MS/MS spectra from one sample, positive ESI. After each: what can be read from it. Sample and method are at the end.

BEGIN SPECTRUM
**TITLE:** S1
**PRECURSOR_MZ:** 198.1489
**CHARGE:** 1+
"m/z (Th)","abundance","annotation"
"57.027","3",""
"74.097","17","C4H12N+"
"84.045","9","C4H6NO+"
"91.913","4",""
"136.904","4",""
"152.143","4","C10H18N+"
"154.123","9","C9H16NO+"
"171.182","4",""
"180.138","46","C11H18NO+"
"185.142","4",""
"198.149","100","precursor"
END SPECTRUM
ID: Ion formula C11H20NO2+; adduct and structure open. Eluted at 160 s.
Chance of each structure for C11H19NO2 [M+H]+: CCCC1CC(O)CC2CCC(=O)N12 (0.10); N-[(2E)-4-oxo-non-2-enylidene]-ethanolamine, CCCCCC(=O)C=CC=NCCO (0.09); CC(O)C=CC=CC(=O)NCC(C)C (in silico) (0.09); 7-hydroxy-N-propan-2-ylocta-2,4-dienamide, CC(O)CC=CC=CC(=O)NC(C)C (0.03); not listed (0.69)

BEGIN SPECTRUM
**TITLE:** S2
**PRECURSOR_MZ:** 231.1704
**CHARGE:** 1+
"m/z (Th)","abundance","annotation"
"55.055","14","C4H7+"
"70.883","3",""
"72.081","100","C4H10N+"
"83.085","3",""
"84.081","5","C5H10N+"
"84.960","13",""
"86.096","22","C5H12N+"
"101.060","3",""
"112.076","4",""
"132.101","4",""
"142.977","3",""
"153.041","3",""
"185.131","4",""
"192.910","6",""
"199.101","3",""
"210.922","4",""
"214.180","5",""
END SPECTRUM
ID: C11H23N2O3+; most likely C11H22N2O3 as [M+H]+. No structure assigned. Likely class: Carboxylic acids and derivatives. Eluted at 160 s.
Chance of each structure for C11H22N2O3 [M+H]+: Valylleucine, CC(C)CC(NC(=O)C(N)C(C)C)C(=O)O (0.08); ValylIsoleucine, CCC(C)C(NC(=O)C(N)C(C)C)C(=O)O (0.05); not listed (0.87)

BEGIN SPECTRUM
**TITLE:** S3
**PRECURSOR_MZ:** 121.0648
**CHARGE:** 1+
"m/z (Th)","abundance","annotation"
"53.039","11","C4H5+"
"60.987","2",""
"62.929","18",""
"65.039","1",""
"67.055","3","C5H7+"
"70.942","8",""
"76.022","2",""
"78.997","6",""
"79.054","14","C6H7+"
"80.945","5",""
"81.045","2",""
"84.960","2",""
"88.953","2",""
"91.054","27","C7H7+"
"92.058","2",""
"93.044","2",""
"93.070","62","C7H9+"
"95.049","2",""
"97.007","27",""
"99.003","2",""
"102.091","2",""
"103.054","35","C8H7+"
"104.008","2",""
"104.057","1",""
"105.070","3",""
"106.995","1",""
"115.970","2",""
"116.966","9",""
"121.065","100","precursor"
END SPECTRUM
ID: Ion formula C8H9O+; adduct and structure open. Eluted at 159 s.

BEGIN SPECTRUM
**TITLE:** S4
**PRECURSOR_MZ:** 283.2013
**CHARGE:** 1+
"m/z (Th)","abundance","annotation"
"52.063","1",""
"76.940","2",""
"82.065","92","C5H8N+"
"83.068","2",""
"84.081","100","C5H10N+"
"98.060","8","C5H8NO+"
"130.086","27","C6H12NO2+"
"145.064","2",""
"154.122","10","C9H16NO+"
"156.139","9","C9H18NO+"
"168.139","3",""
"173.096","3",""
"202.159","10","C14H20N+"
"219.185","34","C14H23N2+"
"237.196","61","C14H25N2O+"
"239.124","2",""
"283.201","45","precursor"
END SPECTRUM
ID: Ion formula C15H27N2O3+; adduct and structure open. Likely class: Carboxylic acids and derivatives. Eluted at 158 s.

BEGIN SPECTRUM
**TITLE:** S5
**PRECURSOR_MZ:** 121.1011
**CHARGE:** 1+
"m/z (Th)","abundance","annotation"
"53.039","3",""
"55.055","6","C4H7+"
"62.929","5",""
"65.039","2",""
"67.054","38","C5H7+"
"70.942","3",""
"79.054","80","C6H7+"
"80.058","2",""
"80.945","2",""
"91.054","10","C7H7+"
"93.070","100","C7H9+"
"94.073","4",""
"95.049","1",""
"97.007","6",""
"103.054","6",""
"105.069","3",""
"116.966","3",""
"119.085","2",""
"121.101","100","precursor"
END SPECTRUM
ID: Ion formula C9H13+; adduct and structure open. Eluted at 161 s.

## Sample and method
Organism: Mus musculus
Instrument: Q Exactive
Preparation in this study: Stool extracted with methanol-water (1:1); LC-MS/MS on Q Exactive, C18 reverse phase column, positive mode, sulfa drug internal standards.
Time: post stress
Treatment: MV
Extract: methanol-water (1:1)
Sleep: ad libitum
Method: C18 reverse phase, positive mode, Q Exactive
Latitude and longitude as deposited: 42.06 N, 87.67 W
Strain: C57BL/6N
Material: stool
Title: ONR Primary - Stool
Tags: sleep, GNPS, ONR, Stool, Metabolomics
